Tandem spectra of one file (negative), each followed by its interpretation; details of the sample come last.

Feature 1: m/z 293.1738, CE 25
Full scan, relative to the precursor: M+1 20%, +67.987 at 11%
- 220.145 15 <C14H20O2-•>
- 221.153 78 <C14H21O2- loss of C3H4O2>
- 236.104 100 <C13H16O4-•>
- 236.131 5
- 293.176 44 <C17H25O4- precursor>
Which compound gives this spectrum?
Ion C17H25O4-, likely [M-H]- of C17H26O4; structure open. Confidence 0.99. RT 15.6 min.
Chance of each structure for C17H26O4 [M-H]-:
- CC(C)(C)C1=CC(O)(CCC(=O)O)C=C(C(C)(C)C)C1=O, p=37%
- CCOC(=O)C1=CC(O)(C(C)(C)C)C(=O)C(C(C)(C)C)=C1, p=4%
- (3,5-ditert-butyl-4-hydroxyphenyl) 3-hydroxypropanoate, CC(C)(C)c1cc(OC(=O)CCO)cc(C(C)(C)C)c1O, p=4%
- not listed, p=55%

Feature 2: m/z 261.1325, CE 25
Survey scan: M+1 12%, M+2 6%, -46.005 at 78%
- 125.096 39 <C8H13O->
- 126.903 18
- 173.903 4
- 178.948 4
- 187.096 100 <C9H15O4- loss of C3H6O2>
- 261.133 51 <C12H21O6- precursor>
Annotation?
Composition C12H21O6-; not identified further. Confidence 0.96. RT 15.7 min.

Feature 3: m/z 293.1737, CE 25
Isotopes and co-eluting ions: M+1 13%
- 88.894 4
- 93.998 5
- 97.068 6
- 110.930 5
- 165.824 4
- 195.039 5
- 195.918 4
- 220.145 24 <C14H20O2-•>
- 221.153 76 <C14H21O2- loss of C3H4O2>
- 230.098 8
- 236.104 100 <C13H16O4-•>
- 293.175 39 <C17H25O4- precursor>
What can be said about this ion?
Ion C17H25O4-, likely [M-H]- of C17H26O4; structure open. Confidence 0.97. RT 15.8 min.
Chance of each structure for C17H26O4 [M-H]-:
- CC(C)(C)C1=CC(O)(CCC(=O)O)C=C(C(C)(C)C)C1=O, p=36%
- CCOC(=O)C1=CC(O)(C(C)(C)C)C(=O)C(C(C)(C)C)=C1, p=4%
- (3,5-ditert-butyl-4-hydroxyphenyl) 3-hydroxypropanoate, CC(C)(C)c1cc(OC(=O)CCO)cc(C(C)(C)C)c1O, p=4%
- not listed, p=56%

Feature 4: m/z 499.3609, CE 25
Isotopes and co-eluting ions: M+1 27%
- 111.027 9
- 125.095 82 <C8H13O->
- 187.096 55 <C9H15O4->
- 243.122 36 <C12H19O5->
- 255.231 100 <C16H31O2->
- 261.132 46 <C12H21O6->
- 499.363 47 <C28H51O7- precursor>
Best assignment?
Composition C28H51O7-; not identified further. Confidence 1.00. RT 15.8 min.

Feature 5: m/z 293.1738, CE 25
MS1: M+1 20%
- 169.860 4
- 220.145 19 <C14H20O2-•>
- 221.153 83 <C14H21O2- loss of C3H4O2>
- 236.079 7
- 236.103 100 <C13H16O4-•>
- 293.175 44 <C17H25O4- precursor>
Best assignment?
Ion C17H25O4-, likely [M-H]- of C17H26O4; structure open. Confidence 0.99. RT 15.9 min.
Chance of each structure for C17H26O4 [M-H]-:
- CC(C)(C)C1=CC(O)(CCC(=O)O)C=C(C(C)(C)C)C1=O, p=37%
- CCOC(=O)C1=CC(O)(C(C)(C)C)C(=O)C(C(C)(C)C)=C1, p=4%
- (3,5-ditert-butyl-4-hydroxyphenyl) 3-hydroxypropanoate, CC(C)(C)c1cc(OC(=O)CCO)cc(C(C)(C)C)c1O, p=4%
- not listed, p=55%

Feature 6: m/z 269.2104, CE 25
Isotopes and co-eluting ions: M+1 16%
- 225.220 6 <C15H29O- loss of CO2>
- 251.199 3
- 269.210 100 <C16H29O3- precursor>
What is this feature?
Ion C16H29O3-, likely [M-H]- of C16H30O3; structure open. Confidence 0.93. RT 15.9 min.

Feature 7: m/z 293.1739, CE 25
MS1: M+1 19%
- 144.910 4
- 193.158 6 <C13H21O->
- 220.145 18 <C14H20O2-•>
- 221.153 71 <C14H21O2- loss of C3H4O2>
- 236.104 100 <C13H16O4-•>
- 286.274 4
- 293.175 34 <C17H25O4- precursor>
What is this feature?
Composition C17H25O4-; not identified further. Confidence 1.00. RT 16.0 min.

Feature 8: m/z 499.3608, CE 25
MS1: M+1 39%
- 113.152 10
- 125.095 93 <C8H13O->
- 129.889 9
- 187.096 42 <C9H15O4->
- 243.121 51 <C12H19O5->
- 255.231 100 <C16H31O2->
- 261.131 52
- 499.362 38 <C28H51O7- precursor>
Best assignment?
Composition C28H51O7-; not identified further. Likely class: Glycerolipids. Confidence 1.00. RT 16.1 min.

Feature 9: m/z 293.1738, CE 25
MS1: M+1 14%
- 95.867 4
- 172.113 4
- 220.145 16 <C14H20O2-•>
- 221.153 79 <C14H21O2- loss of C3H4O2>
- 236.103 100 <C13H16O4-•>
- 293.175 36 <C17H25O4- precursor>
Identity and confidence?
Ion C17H25O4-, likely [M-H]- of C17H26O4; structure open. Confidence 0.99. RT 16.1 min.
Chance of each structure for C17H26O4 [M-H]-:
- CC(C)(C)C1=CC(O)(CCC(=O)O)C=C(C(C)(C)C)C1=O, p=37%
- CCOC(=O)C1=CC(O)(C(C)(C)C)C(=O)C(C(C)(C)C)=C1, p=4%
- (3,5-ditert-butyl-4-hydroxyphenyl) 3-hydroxypropanoate, CC(C)(C)c1cc(OC(=O)CCO)cc(C(C)(C)C)c1O, p=4%
- not listed, p=55%

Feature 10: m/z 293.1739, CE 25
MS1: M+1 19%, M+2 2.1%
- 193.158 10 <C13H21O->
- 220.145 15 <C14H20O2-•>
- 221.153 74 <C14H21O2- loss of C3H4O2>
- 236.104 100 <C13H16O4-•>
- 249.184 6 <C16H25O2- loss of CO2>
- 271.301 3
- 293.174 35 <C17H25O4- precursor>
What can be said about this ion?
Ion C17H25O4-, likely [M-H]- of C17H26O4; structure open. Confidence 0.98. RT 16.2 min.
Chance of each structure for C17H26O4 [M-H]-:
- CC(C)(C)C1=CC(O)(CCC(=O)O)C=C(C(C)(C)C)C1=O, p=37%
- CCOC(=O)C1=CC(O)(C(C)(C)C)C(=O)C(C(C)(C)C)=C1, p=4%
- (3,5-ditert-butyl-4-hydroxyphenyl) 3-hydroxypropanoate, CC(C)(C)c1cc(OC(=O)CCO)cc(C(C)(C)C)c1O, p=4%
- not listed, p=55%

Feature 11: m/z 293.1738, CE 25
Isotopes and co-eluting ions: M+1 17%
- 110.908 4
- 193.158 6 <C13H21O->
- 220.145 20 <C14H20O2-•>
- 221.153 73 <C14H21O2- loss of C3H4O2>
- 236.103 100 <C13H16O4-•>
- 249.186 3
- 293.175 40 <C17H25O4- precursor>
Annotation?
Composition C17H25O4-; not identified further. Confidence 1.00. RT 16.3 min.

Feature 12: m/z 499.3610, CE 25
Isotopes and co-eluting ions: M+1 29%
- 83.028 7
- 104.096 7
- 125.095 94 <C8H13O->
- 187.096 55 <C9H15O4->
- 228.895 11
- 243.122 40 <C12H19O5->
- 255.231 100 <C16H31O2->
- 261.133 54 <C12H21O6->
- 475.703 8
- 499.362 58 <C28H51O7- precursor>
Annotation?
Composition C28H51O7-; not identified further. Likely class: Glycerolipids. Confidence 1.00. RT 16.4 min.

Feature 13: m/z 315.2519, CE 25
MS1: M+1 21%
- 130.135 2
- 132.152 2
- 148.869 2
- 287.220 3 <C16H31O4- loss of C2H4>
- 315.252 100 <C18H35O4- precursor>
What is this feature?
Composition C18H35O4-; not identified further. Confidence 0.92. RT 16.4 min.

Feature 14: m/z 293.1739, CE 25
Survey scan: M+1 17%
- 157.184 4
- 178.022 4
- 193.157 10 <C13H21O->
- 220.145 16 <C14H20O2-•>
- 221.153 74 <C14H21O2- loss of C3H4O2>
- 236.104 100 <C13H16O4-•>
- 249.185 6
- 293.174 33 <C17H25O4- precursor>
Annotation?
Composition C17H25O4-; not identified further. Confidence 1.00. RT 16.4 min.

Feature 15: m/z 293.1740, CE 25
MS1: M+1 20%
- 110.939 3
- 193.158 10 <C13H21O->
- 220.144 16
- 221.153 62 <C14H21O2- loss of C3H4O2>
- 236.104 100 <C13H16O4-•>
- 249.184 4
- 293.175 39 <C17H25O4- precursor>
What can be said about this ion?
Ion C17H25O4-, likely [M-H]- of C17H26O4; structure open. Confidence 0.97. RT 16.5 min.
Chance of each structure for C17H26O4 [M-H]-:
- CC(C)(C)C1=CC(O)(CCC(=O)O)C=C(C(C)(C)C)C1=O, p=36%
- CCOC(=O)C1=CC(O)(C(C)(C)C)C(=O)C(C(C)(C)C)=C1, p=4%
- (3,5-ditert-butyl-4-hydroxyphenyl) 3-hydroxypropanoate, CC(C)(C)c1cc(OC(=O)CCO)cc(C(C)(C)C)c1O, p=4%
- not listed, p=56%

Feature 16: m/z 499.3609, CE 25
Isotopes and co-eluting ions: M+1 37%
- 77.076 7
- 80.953 7
- 125.095 91 <C8H13O->
- 126.904 9
- 187.095 44 <C9H15O4->
- 204.243 8
- 243.122 33 <C12H19O5->
- 255.231 100 <C16H31O2->
- 261.134 38
- 269.208 8
- 361.355 10
- 372.049 8
- 499.362 36 <C28H51O7- precursor>
What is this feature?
Composition C28H51O7-; not identified further. Likely class: Glycerolipids. Confidence 1.00. RT 16.6 min.

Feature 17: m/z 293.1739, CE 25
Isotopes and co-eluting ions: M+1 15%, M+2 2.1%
- 127.864 3
- 193.158 11 <C13H21O->
- 220.145 19 <C14H20O2-•>
- 221.153 65 <C14H21O2- loss of C3H4O2>
- 236.076 4
- 236.103 100 <C13H16O4-•>
- 249.183 4 <C16H25O2- loss of CO2>
- 251.913 4
- 284.214 3
- 293.175 38 <C17H25O4- precursor>
Which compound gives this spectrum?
Composition C17H25O4-; not identified further. Confidence 1.00. RT 16.7 min.

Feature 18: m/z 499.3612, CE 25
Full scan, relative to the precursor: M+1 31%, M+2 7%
- 122.973 10
- 125.095 92 <C8H13O->
- 184.192 11
- 187.096 45 <C9H15O4->
- 243.121 51 <C12H19O5->
- 255.231 100 <C16H31O2->
- 261.133 43 <C12H21O6->
- 278.038 12
- 385.828 12
- 413.382 11
- 499.357 33 <C28H51O7- precursor>
Annotation?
Composition C28H51O7-; not identified further. Likely class: Glycerolipids. Confidence 1.00. RT 16.8 min.

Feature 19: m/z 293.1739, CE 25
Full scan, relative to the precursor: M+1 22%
- 183.989 5
- 193.158 10 <C13H21O->
- 220.146 20 <C14H20O2-•>
- 221.153 67 <C14H21O2- loss of C3H4O2>
- 236.103 100 <C13H16O4-•>
- 293.175 31 <C17H25O4- precursor>
Best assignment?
Composition C17H25O4-; not identified further. Confidence 1.00. RT 16.8 min.

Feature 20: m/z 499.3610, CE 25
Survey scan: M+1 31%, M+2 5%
- 125.095 74 <C8H13O->
- 126.903 19
- 187.096 47 <C9H15O4->
- 243.122 43 <C12H19O5->
- 255.231 100 <C16H31O2->
- 261.132 52 <C12H21O6->
- 269.212 11
- 499.362 53 <C28H51O7- precursor>
Annotation?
Composition C28H51O7-; not identified further. Likely class: Glycerolipids. Confidence 1.00. RT 16.9 min.

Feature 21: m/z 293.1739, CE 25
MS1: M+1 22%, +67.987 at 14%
- 193.157 9 <C13H21O->
- 220.145 16 <C14H20O2-•>
- 221.153 68 <C14H21O2- loss of C3H4O2>
- 236.103 100 <C13H16O4-•>
- 249.185 7 <C16H25O2- loss of CO2>
- 293.175 35 <C17H25O4- precursor>
What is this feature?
Composition C17H25O4-; not identified further. Confidence 1.00. RT 16.9 min.

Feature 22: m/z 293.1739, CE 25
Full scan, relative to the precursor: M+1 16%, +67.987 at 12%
- 193.158 9 <C13H21O->
- 220.145 18 <C14H20O2-•>
- 221.153 71 <C14H21O2- loss of C3H4O2>
- 228.867 5
- 236.104 100 <C13H16O4-•>
- 249.184 8 <C16H25O2- loss of CO2>
- 293.174 32 <C17H25O4- precursor>
What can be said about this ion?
Composition C17H25O4-; not identified further. Confidence 1.00. RT 17.0 min.

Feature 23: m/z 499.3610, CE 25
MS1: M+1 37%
- 121.103 10
- 125.095 85 <C8H13O->
- 126.903 18
- 187.096 52 <C9H15O4->
- 187.112 10 <C13H15O->
- 243.122 34 <C12H19O5->
- 255.231 100 <C16H31O2->
- 261.132 50 <C12H21O6->
- 269.209 13 <C16H29O3->
- 317.749 10
- 387.689 11
- 443.878 11
- 499.362 65 <C28H51O7- precursor>
Which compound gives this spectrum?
Composition C28H51O7-; not identified further. Likely class: Glycerolipids. Confidence 1.00. RT 17.1 min.

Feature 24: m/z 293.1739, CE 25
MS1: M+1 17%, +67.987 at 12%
- 193.158 11 <C13H21O->
- 220.145 18 <C14H20O2-•>
- 221.153 73 <C14H21O2- loss of C3H4O2>
- 227.832 4
- 227.853 4
- 236.103 100 <C13H16O4-•>
- 249.184 8 <C16H25O2- loss of CO2>
- 293.175 33 <C17H25O4- precursor>
Annotation?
Composition C17H25O4-; not identified further. Confidence 1.00. RT 17.1 min.

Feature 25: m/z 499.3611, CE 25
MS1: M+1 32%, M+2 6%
- 110.940 10
- 125.095 100 <C8H13O->
- 126.903 13
- 184.989 8
- 187.096 50 <C9H15O4->
- 242.769 12
- 243.122 49 <C12H19O5->
- 255.231 97 <C16H31O2->
- 261.132 51 <C12H21O6->
- 351.258 9
- 358.398 8
- 499.361 44 <C28H51O7- precursor>
Which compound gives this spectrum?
Composition C28H51O7-; not identified further. Confidence 1.00. RT 17.2 min.

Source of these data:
Instrument: Thermo Q Exactive Plus Orbitrap
Method: negative mode, reversed phase C18
Run type: pooled QC
Run details: chromatography: Reversed phase; ACQUITY UPLC CSH C18 (100 x 2.1mm,1.7um); material: Liver
Data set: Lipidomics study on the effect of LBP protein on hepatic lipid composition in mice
